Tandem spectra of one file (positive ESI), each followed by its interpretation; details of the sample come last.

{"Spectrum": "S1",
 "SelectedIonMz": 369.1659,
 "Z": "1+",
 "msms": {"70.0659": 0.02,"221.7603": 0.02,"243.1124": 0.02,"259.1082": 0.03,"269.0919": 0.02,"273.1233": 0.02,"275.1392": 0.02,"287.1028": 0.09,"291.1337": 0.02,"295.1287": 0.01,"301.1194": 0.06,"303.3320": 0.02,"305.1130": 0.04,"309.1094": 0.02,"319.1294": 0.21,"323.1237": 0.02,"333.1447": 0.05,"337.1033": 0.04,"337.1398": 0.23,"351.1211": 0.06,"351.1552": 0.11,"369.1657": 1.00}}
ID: Ion C17H25N2O7+, likely [M+H]+ of C17H24N2O7; structure open. Estimated probability 0.94. It comes off at 243 s.
Peaks:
  369.1657 C17H25N2O7+ precursor
  351.1552 C17H23N2O6+ loss of H2O
  337.1398 C16H21N2O6+ loss of CH4O
  333.1447 C17H21N2O5+ loss of 2 H2O
  323.1237 C15H19N2O6+ loss of C2H6O
  319.1294 C16H19N2O5+ loss of CH6O2
  309.1094 C14H17N2O6+ loss of C3H8O
  305.1130 C15H17N2O5+ loss of C2H8O2
  301.1194 C16H17N2O4+ loss of CH8O3
  295.1287 C14H19N2O5+ loss of C3H6O2
  291.1337 C15H19N2O4+ loss of C2H6O3
  287.1028 C15H15N2O4+ loss of C2H10O3
  275.1392 C15H19N2O3+ loss of C2H6O4
  273.1233 C15H17N2O3+ loss of C2H8O4
  269.0919 C15H13N2O3+
  259.1082 C14H15N2O3+
  243.1124 C14H15N2O2+
  70.0659 C4H8N+

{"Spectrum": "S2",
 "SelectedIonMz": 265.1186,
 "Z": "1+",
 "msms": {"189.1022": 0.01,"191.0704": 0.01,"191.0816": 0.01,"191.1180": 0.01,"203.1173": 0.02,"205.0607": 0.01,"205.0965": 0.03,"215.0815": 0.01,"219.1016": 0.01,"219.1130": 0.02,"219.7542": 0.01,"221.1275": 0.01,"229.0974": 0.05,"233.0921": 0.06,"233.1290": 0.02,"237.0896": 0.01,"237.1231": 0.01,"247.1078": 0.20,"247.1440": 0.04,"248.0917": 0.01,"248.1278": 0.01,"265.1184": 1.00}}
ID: The ion is C13H17N2O4+. Estimated probability 1.00. It comes off at 255 s.
Peaks:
  265.1184 C13H17N2O4+ precursor
  248.0917 C13H14NO4+ loss of NH3
  247.1078 C13H15N2O3+ loss of H2O
  237.1231 C12H17N2O3+ loss of CO
  233.0921 C12H13N2O3+ loss of CH4O
  229.0974 C13H13N2O2+ loss of 2 H2O
  219.1130 C12H15N2O2+ loss of CH2O2
  215.0815 C12H11N2O2+ loss of CH6O2
  205.0607 C10H9N2O3+ loss of C3H8O
  203.1173 C12H15N2O+ loss of CH2O3
  191.0816 C10H11N2O2+ loss of C3H6O2

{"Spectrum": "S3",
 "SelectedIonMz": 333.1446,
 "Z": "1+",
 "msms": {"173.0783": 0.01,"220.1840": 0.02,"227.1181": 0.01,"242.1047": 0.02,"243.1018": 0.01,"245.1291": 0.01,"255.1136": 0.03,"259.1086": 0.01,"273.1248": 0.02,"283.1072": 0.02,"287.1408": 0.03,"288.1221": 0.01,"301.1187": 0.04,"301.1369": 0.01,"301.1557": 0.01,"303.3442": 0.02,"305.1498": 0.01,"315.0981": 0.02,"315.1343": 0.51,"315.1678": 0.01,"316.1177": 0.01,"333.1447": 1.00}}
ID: The ion is C17H21N2O5+. Estimated probability 1.00. It comes off at 239 s.
Peaks:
  333.1447 C17H21N2O5+ precursor
  315.1343 C17H19N2O4+ loss of H2O
  301.1187 C16H17N2O4+ loss of CH4O
  283.1072 C16H15N2O3+ loss of CH6O2
  273.1248 C15H17N2O3+ loss of C2H4O2
  255.1136 C15H15N2O2+ loss of C2H6O3

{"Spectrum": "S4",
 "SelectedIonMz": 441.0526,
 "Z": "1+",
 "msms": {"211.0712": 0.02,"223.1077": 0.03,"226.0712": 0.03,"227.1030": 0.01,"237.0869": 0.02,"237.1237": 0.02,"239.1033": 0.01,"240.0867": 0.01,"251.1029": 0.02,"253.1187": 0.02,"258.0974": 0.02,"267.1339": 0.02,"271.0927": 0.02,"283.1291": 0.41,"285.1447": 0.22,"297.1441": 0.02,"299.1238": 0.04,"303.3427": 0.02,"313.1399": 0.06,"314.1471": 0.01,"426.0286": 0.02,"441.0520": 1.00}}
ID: Unassigned. It comes off at 244 s.

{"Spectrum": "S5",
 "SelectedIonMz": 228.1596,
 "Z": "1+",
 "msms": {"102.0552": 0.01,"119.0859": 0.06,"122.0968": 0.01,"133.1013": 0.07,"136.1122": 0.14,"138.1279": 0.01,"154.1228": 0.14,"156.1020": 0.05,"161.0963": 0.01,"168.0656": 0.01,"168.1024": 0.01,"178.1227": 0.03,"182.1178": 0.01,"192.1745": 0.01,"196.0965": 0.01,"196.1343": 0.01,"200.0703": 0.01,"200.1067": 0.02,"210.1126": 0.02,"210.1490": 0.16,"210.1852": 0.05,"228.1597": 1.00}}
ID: Ion C12H22NO3+, likely [M+H]+ of C12H21NO3; structure open. Estimated probability 0.87. It comes off at 270 s.
Peaks:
  228.1597 C12H22NO3+ precursor
  210.1490 C12H20NO2+ loss of H2O
  196.1343 C11H18NO2+ loss of CH4O
  182.1178 C10H16NO2+ loss of C2H6O
  178.1227 C11H16NO+ loss of CH6O2
  168.1024 C9H14NO2+ loss of C3H8O
  161.0963 C11H13O+ loss of CH9NO2
  156.1020 C8H14NO2+ loss of C4H8O
  154.1228 C9H16NO+ loss of C3H6O2
  138.1279 C9H16N+ loss of C3H6O3
  136.1122 C9H14N+ loss of C3H8O3
  133.1013 C10H13+ loss of C2H9NO3
  122.0968 C8H12N+
  119.0859 C9H11+
  102.0552 C4H8NO2+

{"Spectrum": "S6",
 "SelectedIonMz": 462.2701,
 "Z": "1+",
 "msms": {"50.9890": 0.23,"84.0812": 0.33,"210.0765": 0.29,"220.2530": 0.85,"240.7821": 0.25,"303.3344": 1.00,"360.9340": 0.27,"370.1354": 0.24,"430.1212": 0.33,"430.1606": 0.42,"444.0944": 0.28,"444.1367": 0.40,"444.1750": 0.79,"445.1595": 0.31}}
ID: Unassigned. It comes off at 270 s.

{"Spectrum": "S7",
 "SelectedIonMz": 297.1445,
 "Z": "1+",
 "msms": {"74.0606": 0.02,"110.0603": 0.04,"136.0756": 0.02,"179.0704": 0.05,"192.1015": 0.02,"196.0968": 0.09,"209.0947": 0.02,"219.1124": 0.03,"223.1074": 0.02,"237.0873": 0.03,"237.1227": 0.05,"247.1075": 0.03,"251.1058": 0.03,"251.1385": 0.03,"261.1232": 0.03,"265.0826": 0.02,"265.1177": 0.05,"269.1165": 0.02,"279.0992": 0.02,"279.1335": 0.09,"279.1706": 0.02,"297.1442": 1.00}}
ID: The ion is C14H21N2O5+. Class: Carboxylic acids and derivatives. Estimated probability 1.00. It comes off at 272 s.
Peaks:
  297.1442 C14H21N2O5+ precursor
  279.1335 C14H19N2O4+ loss of H2O
  265.1177 C13H17N2O4+ loss of CH4O
  261.1232 C14H17N2O3+ loss of 2 H2O
  251.1385 C13H19N2O3+ loss of CH2O2
  247.1075 C13H15N2O3+ loss of CH6O2
  237.0873 C11H13N2O4+ loss of C3H8O
  223.1074 C11H15N2O3+ loss of C3H6O2
  219.1124 C12H15N2O2+ loss of C2H6O3
  196.0968 C10H14NO3+
  192.1015 C11H14NO2+
  179.0704 C10H11O3+
  136.0756 C8H10NO+
  110.0603 C6H8NO+
  74.0606 C3H8NO+

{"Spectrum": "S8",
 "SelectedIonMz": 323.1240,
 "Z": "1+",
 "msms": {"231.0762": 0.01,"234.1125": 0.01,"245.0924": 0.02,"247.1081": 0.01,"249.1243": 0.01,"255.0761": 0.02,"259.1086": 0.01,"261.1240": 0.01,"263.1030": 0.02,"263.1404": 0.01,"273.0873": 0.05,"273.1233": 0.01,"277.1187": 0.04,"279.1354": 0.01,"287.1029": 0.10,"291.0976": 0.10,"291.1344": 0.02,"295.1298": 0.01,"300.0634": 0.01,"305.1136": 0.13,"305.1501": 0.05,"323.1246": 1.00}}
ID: Ion C15H19N2O6+, likely [M+H]+ of C15H18N2O6; structure open. Estimated probability 0.87. It comes off at 255 s.
Peaks:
  323.1246 C15H19N2O6+ precursor
  305.1136 C15H17N2O5+ loss of H2O
  295.1298 C14H19N2O5+ loss of CO
  291.0976 C14H15N2O5+ loss of CH4O
  287.1029 C15H15N2O4+ loss of 2 H2O
  279.1354 C14H19N2O4+ loss of CO2
  277.1187 C14H17N2O4+ loss of CH2O2
  273.0873 C14H13N2O4+ loss of CH6O2
  263.1030 C13H15N2O4+ loss of C2H4O2
  261.1240 C14H17N2O3+ loss of CH2O3
  259.1086 C14H15N2O3+ loss of CH2O2 + H2O
  255.0761 C14H11N2O3+ loss of CH8O3
  249.1243 C13H17N2O3+ loss of C2H2O3
  247.1081 C13H15N2O3+ loss of C2H4O3
  245.0924 C13H13N2O3+ loss of C2H6O3
  234.1125 C13H16NO3+ loss of C2H3NO3
  231.0762 C12H11N2O3+ loss of C3H8O3

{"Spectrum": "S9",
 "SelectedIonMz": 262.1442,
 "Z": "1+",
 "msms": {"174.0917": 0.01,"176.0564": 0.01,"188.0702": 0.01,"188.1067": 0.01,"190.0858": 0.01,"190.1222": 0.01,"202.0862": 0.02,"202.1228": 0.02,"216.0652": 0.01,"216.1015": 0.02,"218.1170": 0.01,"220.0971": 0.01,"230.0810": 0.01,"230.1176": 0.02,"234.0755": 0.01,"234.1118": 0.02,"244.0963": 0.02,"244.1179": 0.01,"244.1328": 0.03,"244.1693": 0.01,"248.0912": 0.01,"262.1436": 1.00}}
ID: The ion is C15H20NO3+. Estimated probability 0.97. It comes off at 248 s.
Peaks:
  262.1436 C15H20NO3+ precursor
  244.1328 C15H18NO2+ loss of H2O
  230.1176 C14H16NO2+ loss of CH4O
  220.0971 C12H14NO3+ loss of C3H6
  218.1170 C13H16NO2+ loss of C2H4O
  216.1015 C13H14NO2+ loss of C2H6O
  202.1228 C13H16NO+ loss of C2H4O2
  202.0862 C12H12NO2+ loss of C3H8O
  190.1222 C12H16NO+ loss of C3H4O2
  190.0858 C11H12NO2+ loss of C4H8O
  188.1067 C12H14NO+ loss of C3H6O2
  188.0702 C11H10NO2+ loss of C4H10O
  174.0917 C11H12NO+ loss of C4H8O2

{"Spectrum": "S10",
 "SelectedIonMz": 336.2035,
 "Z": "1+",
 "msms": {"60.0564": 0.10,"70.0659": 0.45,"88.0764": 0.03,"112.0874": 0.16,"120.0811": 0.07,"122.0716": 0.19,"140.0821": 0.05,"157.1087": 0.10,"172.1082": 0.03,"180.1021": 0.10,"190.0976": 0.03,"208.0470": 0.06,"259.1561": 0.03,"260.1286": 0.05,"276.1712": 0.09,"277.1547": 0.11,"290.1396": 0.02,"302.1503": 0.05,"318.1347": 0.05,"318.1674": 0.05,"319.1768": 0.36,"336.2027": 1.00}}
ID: Ion C16H26N5O3+, likely [M+H]+ of C16H25N5O3; structure open. Class: Carboxylic acids and derivatives. Estimated probability 0.97. It comes off at 257 s.
Peaks:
  336.2027 C16H26N5O3+ precursor
  319.1768 C16H23N4O3+ loss of NH3
  277.1547 C15H21N2O3+ loss of CH5N3
  276.1712 C15H22N3O2+ loss of CH4N2O
  259.1561 C14H19N4O+ loss of C2H7NO2
  208.0470 C7H6N5O3+
  190.0976 C10H12N3O+
  180.1021 C10H14NO2+
  172.1082 C7H14N3O2+
  157.1087 C6H13N4O+
  140.0821 C6H10N3O+
  122.0716 C6H8N3+
  120.0811 C8H10N+
  112.0874 C5H10N3+
  88.0764 C4H10NO+
  70.0659 C4H8N+

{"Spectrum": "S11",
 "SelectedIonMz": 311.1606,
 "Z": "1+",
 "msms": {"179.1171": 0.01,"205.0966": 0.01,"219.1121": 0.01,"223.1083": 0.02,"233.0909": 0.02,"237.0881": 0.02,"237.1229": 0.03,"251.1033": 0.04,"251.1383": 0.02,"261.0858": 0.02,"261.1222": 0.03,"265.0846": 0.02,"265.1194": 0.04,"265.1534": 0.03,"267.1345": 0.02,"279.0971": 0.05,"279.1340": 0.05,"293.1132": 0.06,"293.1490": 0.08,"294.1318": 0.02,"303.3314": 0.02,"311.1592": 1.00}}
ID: The ion is C15H23N2O5+. This ion alone may not settle the call. Estimated probability 0.94. It comes off at 248 s.
Peaks:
  311.1592 C15H23N2O5+ precursor
  293.1490 C15H21N2O4+ loss of H2O
  279.1340 C14H19N2O4+ loss of CH4O
  267.1345 C13H19N2O4+ loss of C2H4O
  265.1194 C13H17N2O4+ loss of C2H6O
  251.1033 C12H15N2O4+ loss of C3H8O
  237.1229 C12H17N2O3+ loss of C3H6O2
  237.0881 C11H13N2O4+ loss of C4H10O
  223.1083 C11H15N2O3+ loss of C4H8O2
  205.0966 C11H13N2O2+

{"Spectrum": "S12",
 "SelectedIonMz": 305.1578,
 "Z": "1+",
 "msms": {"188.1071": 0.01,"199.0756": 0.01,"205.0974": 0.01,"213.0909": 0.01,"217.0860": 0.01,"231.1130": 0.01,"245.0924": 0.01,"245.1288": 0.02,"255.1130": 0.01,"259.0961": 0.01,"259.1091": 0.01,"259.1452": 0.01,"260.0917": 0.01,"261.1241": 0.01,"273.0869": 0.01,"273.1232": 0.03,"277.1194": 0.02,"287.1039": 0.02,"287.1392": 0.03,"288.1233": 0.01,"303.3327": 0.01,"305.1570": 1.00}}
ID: Not annotated. It comes off at 274 s.

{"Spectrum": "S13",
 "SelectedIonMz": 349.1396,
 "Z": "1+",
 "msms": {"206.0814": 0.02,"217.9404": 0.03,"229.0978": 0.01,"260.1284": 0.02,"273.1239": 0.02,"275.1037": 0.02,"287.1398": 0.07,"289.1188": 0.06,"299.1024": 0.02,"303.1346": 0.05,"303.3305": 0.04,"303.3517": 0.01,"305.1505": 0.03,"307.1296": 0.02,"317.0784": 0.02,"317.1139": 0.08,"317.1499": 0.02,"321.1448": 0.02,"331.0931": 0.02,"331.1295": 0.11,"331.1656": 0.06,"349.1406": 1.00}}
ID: The ion is C17H21N2O6+. Estimated probability 1.00. It comes off at 246 s.
Peaks:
  349.1406 C17H21N2O6+ precursor
  331.1295 C17H19N2O5+ loss of H2O
  321.1448 C16H21N2O5+ loss of CO
  317.1139 C16H17N2O5+ loss of CH4O
  307.1296 C15H19N2O5+ loss of C2H2O
  305.1505 C16H21N2O4+ loss of CO2
  303.1346 C16H19N2O4+ loss of CH2O2
  299.1024 C16H15N2O4+ loss of CH6O2
  289.1188 C15H17N2O4+ loss of C2H4O2
  287.1398 C16H19N2O3+ loss of CH2O3
  275.1037 C14H15N2O4+ loss of C3H6O2
  273.1239 C15H17N2O3+ loss of C2H4O3
  260.1284 C15H18NO3+ loss of C2H3NO3
  229.0978 C13H13N2O2+
  206.0814 C11H12NO3+

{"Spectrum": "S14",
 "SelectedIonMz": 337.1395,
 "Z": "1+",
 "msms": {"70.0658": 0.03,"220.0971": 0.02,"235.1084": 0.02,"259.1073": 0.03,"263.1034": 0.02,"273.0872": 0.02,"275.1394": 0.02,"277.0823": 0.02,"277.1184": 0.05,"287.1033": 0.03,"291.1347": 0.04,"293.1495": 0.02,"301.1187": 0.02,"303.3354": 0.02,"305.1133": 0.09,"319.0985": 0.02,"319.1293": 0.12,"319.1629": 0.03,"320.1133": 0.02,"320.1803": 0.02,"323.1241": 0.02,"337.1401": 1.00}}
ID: Ion formula probably C16H21N2O6+. Estimated probability 0.81. It comes off at 263 s.
Peaks:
  337.1401 C16H21N2O6+ precursor
  323.1241 C15H19N2O6+ loss of CH2
  320.1133 C16H18NO6+ loss of NH3
  319.1293 C16H19N2O5+ loss of H2O
  305.1133 C15H17N2O5+ loss of CH4O
  301.1187 C16H17N2O4+ loss of 2 H2O
  293.1495 C15H21N2O4+ loss of CO2
  291.1347 C15H19N2O4+ loss of CH2O2
  287.1033 C15H15N2O4+ loss of CH6O2
  277.1184 C14H17N2O4+ loss of C2H4O2
  277.0823 C13H13N2O5+ loss of C3H8O
  275.1394 C15H19N2O3+ loss of CH2O3
  273.0872 C14H13N2O4+ loss of C2H8O2
  263.1034 C13H15N2O4+ loss of C3H6O2
  259.1073 C14H15N2O3+ loss of C2H6O3
  235.1084 C12H15N2O3+
  220.0971 C12H14NO3+
  70.0658 C4H8N+

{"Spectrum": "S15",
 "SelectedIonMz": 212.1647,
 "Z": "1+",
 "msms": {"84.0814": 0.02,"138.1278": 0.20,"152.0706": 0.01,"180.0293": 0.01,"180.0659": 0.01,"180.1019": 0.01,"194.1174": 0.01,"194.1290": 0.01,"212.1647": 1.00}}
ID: The ion is C12H22NO2+. Estimated probability 1.00. It comes off at 267 s.
Peaks:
  212.1647 C12H22NO2+ precursor
  138.1278 C9H16N+ loss of C3H6O2
  84.0814 C5H10N+

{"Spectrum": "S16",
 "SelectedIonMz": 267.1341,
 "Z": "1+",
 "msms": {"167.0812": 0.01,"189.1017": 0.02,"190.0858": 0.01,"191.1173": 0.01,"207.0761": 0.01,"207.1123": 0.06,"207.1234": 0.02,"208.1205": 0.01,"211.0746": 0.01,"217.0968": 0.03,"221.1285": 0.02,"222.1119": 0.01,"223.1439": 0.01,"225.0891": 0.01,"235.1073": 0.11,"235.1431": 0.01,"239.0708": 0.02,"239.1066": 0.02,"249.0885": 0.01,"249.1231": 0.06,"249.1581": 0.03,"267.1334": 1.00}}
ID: The ion is C13H19N2O4+. Estimated probability 0.99. It comes off at 271 s.
Peaks:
  267.1334 C13H19N2O4+ precursor
  249.1231 C13H17N2O3+ loss of H2O
  235.1073 C12H15N2O3+ loss of CH4O
  223.1439 C12H19N2O2+ loss of CO2
  222.1119 C12H16NO3+ loss of CH3NO
  221.1285 C12H17N2O2+ loss of CH2O2
  217.0968 C12H13N2O2+ loss of CH6O2
  207.1123 C11H15N2O2+ loss of C2H4O2
  207.0761 C10H11N2O3+ loss of C3H8O
  191.1173 C11H15N2O+ loss of C2H4O3
  190.0858 C11H12NO2+ loss of C2H7NO2
  189.1017 C11H13N2O+ loss of C2H6O3
  167.0812 C8H11N2O2+

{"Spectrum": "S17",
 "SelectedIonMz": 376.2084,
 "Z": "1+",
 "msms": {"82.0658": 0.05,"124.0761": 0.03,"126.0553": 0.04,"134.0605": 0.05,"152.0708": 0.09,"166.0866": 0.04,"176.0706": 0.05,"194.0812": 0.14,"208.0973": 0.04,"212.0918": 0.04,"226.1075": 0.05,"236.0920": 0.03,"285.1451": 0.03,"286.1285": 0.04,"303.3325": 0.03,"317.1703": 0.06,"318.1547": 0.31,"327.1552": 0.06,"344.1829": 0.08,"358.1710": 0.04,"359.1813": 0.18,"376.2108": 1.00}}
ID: Ion formula probably C16H30N3O7+. Estimated probability 0.84. It comes off at 261 s.
Peaks:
  376.2108 C16H30N3O7+ precursor
  359.1813 C16H27N2O7+ loss of NH3
  344.1829 C15H26N3O6+ loss of CH4O
  327.1552 C15H23N2O6+ loss of CH7NO
  318.1547 C14H24NO7+ loss of C2H6N2
  317.1703 C14H25N2O6+ loss of C2H5NO
  286.1285 C13H20NO6+ loss of C3H10N2O
  285.1451 C13H21N2O5+ loss of C3H9NO2
  226.1075 C11H16NO4+
  212.0918 C10H14NO4+
  194.0812 C10H12NO3+
  176.0706 C10H10NO2+
  166.0866 C9H12NO2+
  152.0708 C8H10NO2+
  134.0605 C8H8NO+
  126.0553 C6H8NO2+
  124.0761 C7H10NO+
  82.0658 C5H8N+

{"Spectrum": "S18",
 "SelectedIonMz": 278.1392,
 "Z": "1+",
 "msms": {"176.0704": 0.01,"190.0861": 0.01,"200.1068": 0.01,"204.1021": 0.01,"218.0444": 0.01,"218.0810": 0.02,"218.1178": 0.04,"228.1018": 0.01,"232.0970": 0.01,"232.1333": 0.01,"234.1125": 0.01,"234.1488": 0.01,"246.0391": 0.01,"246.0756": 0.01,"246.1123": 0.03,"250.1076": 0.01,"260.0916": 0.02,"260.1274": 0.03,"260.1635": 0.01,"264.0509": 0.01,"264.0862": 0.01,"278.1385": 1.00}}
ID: The ion is C15H20NO4+. Estimated probability 1.00. It comes off at 256 s.
Peaks:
  278.1385 C15H20NO4+ precursor
  250.1076 C13H16NO4+ loss of C2H4
  246.1123 C14H16NO3+ loss of CH4O
  234.1488 C14H20NO2+ loss of CO2
  234.1125 C13H16NO3+ loss of C2H4O
  232.1333 C14H18NO2+ loss of CH2O2
  232.0970 C13H14NO3+ loss of C2H6O
  228.1018 C14H14NO2+ loss of CH6O2
  218.1178 C13H16NO2+ loss of C2H4O2
  218.0810 C12H12NO3+ loss of C3H8O
  204.1021 C12H14NO2+ loss of C3H6O2
  200.1068 C13H14NO+ loss of C2H6O3
  190.0861 C11H12NO2+ loss of C4H8O2
  176.0704 C10H10NO2+

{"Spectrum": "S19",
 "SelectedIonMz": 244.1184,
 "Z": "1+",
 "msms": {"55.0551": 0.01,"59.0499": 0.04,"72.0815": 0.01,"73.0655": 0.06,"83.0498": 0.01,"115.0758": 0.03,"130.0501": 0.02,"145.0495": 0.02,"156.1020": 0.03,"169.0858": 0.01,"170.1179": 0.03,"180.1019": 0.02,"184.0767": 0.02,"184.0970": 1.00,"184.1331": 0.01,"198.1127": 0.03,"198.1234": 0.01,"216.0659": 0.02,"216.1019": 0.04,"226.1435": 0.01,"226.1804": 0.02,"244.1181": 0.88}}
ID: C11H18NO5+ fits the precursor and fragments; [M+H]+ of C11H17NO5. Structure not assigned. It comes off at 237 s.
Peaks:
  244.1181 C11H18NO5+ precursor
  184.0970 C9H14NO3+ loss of C2H4O2
  73.0655 C4H9O+

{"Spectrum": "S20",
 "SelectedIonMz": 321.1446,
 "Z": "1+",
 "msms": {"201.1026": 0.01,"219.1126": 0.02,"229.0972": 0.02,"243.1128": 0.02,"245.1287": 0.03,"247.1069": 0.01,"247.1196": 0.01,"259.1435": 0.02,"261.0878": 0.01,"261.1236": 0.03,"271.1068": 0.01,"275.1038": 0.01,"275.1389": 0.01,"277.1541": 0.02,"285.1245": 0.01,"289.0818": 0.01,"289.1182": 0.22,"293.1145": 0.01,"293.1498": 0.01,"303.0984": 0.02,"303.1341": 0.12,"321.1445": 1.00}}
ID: The ion is C16H21N2O5+. Estimated probability 0.99. It comes off at 268 s.
Peaks:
  321.1445 C16H21N2O5+ precursor
  303.1341 C16H19N2O4+ loss of H2O
  293.1498 C15H21N2O4+ loss of CO
  289.1182 C15H17N2O4+ loss of CH4O
  285.1245 C16H17N2O3+ loss of 2 H2O
  277.1541 C15H21N2O3+ loss of CO2
  275.1389 C15H19N2O3+ loss of CH2O2
  275.1038 C14H15N2O4+ loss of C2H6O
  261.1236 C14H17N2O3+ loss of C2H4O2
  261.0878 C13H13N2O4+ loss of C3H8O
  245.1287 C14H17N2O2+ loss of C2H4O3
  243.1128 C14H15N2O2+ loss of C2H6O3
  229.0972 C13H13N2O2+ loss of C3H8O3
  219.1126 C12H15N2O2+
  201.1026 C12H13N2O+

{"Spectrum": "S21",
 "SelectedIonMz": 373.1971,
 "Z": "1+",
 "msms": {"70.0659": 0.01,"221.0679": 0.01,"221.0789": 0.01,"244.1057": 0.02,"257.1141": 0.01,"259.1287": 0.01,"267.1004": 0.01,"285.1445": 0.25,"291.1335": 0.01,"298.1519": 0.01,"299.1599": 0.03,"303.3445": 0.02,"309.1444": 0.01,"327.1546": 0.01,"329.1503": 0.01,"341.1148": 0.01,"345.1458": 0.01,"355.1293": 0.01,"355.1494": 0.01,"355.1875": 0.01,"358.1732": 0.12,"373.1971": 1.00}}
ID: Ion C17H29N2O7+, likely [M+H]+ of C17H28N2O7; structure open. Class: Carboxylic acids and derivatives. Estimated probability 0.90. It comes off at 250 s.
Peaks:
  373.1971 C17H29N2O7+ precursor
  358.1732 C16H26N2O7+•
  327.1546 C15H23N2O6+ loss of C2H6O
  309.1444 C15H21N2O5+ loss of C2H8O2
  299.1599 C14H23N2O5+ loss of C3H6O2
  285.1445 C13H21N2O5+ loss of C4H8O2
  70.0659 C4H8N+

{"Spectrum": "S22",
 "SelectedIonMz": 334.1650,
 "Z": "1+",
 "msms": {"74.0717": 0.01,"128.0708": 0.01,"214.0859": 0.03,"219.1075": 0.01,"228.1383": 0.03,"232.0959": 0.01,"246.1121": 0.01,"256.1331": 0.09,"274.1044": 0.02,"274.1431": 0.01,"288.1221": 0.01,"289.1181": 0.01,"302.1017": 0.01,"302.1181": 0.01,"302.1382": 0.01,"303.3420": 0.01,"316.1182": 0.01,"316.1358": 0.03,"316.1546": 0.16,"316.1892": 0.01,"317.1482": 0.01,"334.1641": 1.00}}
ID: The ion is C18H24NO5+. Estimated probability 0.99. It comes off at 265 s.
Peaks:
  334.1641 C18H24NO5+ precursor
  316.1546 C18H22NO4+ loss of H2O
  302.1382 C17H20NO4+ loss of CH4O
  256.1331 C16H18NO2+ loss of C2H6O3
  246.1121 C14H16NO3+ loss of C4H8O2
  228.1383 C15H18NO+
  214.0859 C13H12NO2+
  128.0708 C6H10NO2+

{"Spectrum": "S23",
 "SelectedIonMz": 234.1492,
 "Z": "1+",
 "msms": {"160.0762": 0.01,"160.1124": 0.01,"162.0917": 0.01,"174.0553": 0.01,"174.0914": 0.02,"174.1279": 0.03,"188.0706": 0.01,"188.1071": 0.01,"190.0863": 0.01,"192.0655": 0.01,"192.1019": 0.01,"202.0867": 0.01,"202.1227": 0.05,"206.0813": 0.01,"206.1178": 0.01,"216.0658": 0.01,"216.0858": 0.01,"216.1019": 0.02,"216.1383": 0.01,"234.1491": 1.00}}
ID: The ion is C14H20NO2+. Estimated probability 0.95. It comes off at 261 s.
Peaks:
  234.1491 C14H20NO2+ precursor
  216.1383 C14H18NO+ loss of H2O
  206.1178 C12H16NO2+ loss of C2H4
  202.1227 C13H16NO+ loss of CH4O
  192.1019 C11H14NO2+ loss of C3H6
  190.0863 C11H12NO2+ loss of C3H8
  188.1071 C12H14NO+ loss of C2H6O
  174.1279 C12H16N+ loss of C2H4O2
  174.0914 C11H12NO+ loss of C3H8O
  162.0917 C10H12NO+ loss of C4H8O
  160.1124 C11H14N+ loss of C3H6O2
  160.0762 C10H10NO+ loss of C4H10O

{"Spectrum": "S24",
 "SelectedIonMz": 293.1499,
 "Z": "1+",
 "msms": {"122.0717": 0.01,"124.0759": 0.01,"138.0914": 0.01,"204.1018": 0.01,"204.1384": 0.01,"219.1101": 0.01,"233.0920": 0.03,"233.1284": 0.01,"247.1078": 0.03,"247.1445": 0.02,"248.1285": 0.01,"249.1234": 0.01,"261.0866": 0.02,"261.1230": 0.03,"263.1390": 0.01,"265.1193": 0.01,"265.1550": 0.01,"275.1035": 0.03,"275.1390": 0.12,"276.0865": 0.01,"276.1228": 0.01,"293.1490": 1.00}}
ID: The ion is C15H21N2O4+. Estimated probability 0.97. It comes off at 236 s.
Peaks:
  293.1490 C15H21N2O4+ precursor
  276.1228 C15H18NO4+ loss of NH3
  275.1390 C15H19N2O3+ loss of H2O
  265.1550 C14H21N2O3+ loss of CO
  265.1193 C13H17N2O4+ loss of C2H4
  263.1390 C14H19N2O3+ loss of CH2O
  261.1230 C14H17N2O3+ loss of CH4O
  249.1234 C13H17N2O3+ loss of C2H4O
  248.1285 C14H18NO3+ loss of CH3NO
  247.1445 C14H19N2O2+ loss of CH2O2
  247.1078 C13H15N2O3+ loss of C2H6O
  233.1284 C13H17N2O2+ loss of C2H4O2
  233.0920 C12H13N2O3+ loss of C3H8O
  204.1384 C13H18NO+ loss of C2H3NO3
  204.1018 C12H14NO2+ loss of C3H7NO2
  138.0914 C8H12NO+
  124.0759 C7H10NO+

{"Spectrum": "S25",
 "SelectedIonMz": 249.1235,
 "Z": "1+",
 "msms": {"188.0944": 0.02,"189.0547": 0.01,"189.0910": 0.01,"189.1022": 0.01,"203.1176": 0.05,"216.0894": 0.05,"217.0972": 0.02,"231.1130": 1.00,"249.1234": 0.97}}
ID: The ion is C13H17N2O3+. Estimated probability 1.00. It comes off at 272 s.
Peaks:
  249.1234 C13H17N2O3+ precursor
  231.1130 C13H15N2O2+ loss of H2O
  203.1176 C12H15N2O+ loss of CH2O2

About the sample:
Listed for the study as a whole: Synechococcus, environmental samples
MS platform: Orbitrap QExactive HF
Preparation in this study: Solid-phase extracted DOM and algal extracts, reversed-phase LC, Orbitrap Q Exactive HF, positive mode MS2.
Material: mixture of algal extract and marine DOM
Project: DOM Interlab-LCMS 2021 - lab15
Tags: DOM, Interlab Study
Accession: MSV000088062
